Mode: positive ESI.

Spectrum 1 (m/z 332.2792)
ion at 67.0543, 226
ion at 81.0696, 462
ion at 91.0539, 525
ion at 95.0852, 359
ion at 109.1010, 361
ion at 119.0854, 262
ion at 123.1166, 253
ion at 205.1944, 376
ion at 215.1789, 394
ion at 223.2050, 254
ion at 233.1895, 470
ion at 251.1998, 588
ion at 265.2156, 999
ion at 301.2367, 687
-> Ion formula C18H38NO4+; adduct and structure open. Eluted at 11.8 min.

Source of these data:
Source given for the study: environmental samples
Study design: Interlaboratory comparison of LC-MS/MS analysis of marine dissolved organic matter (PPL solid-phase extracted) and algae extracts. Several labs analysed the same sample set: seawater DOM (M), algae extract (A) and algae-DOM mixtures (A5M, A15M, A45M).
This injection: material: algae extract 15% in marine DOM; extract: PPL solid-phase extraction; method: laboratory 16
Title: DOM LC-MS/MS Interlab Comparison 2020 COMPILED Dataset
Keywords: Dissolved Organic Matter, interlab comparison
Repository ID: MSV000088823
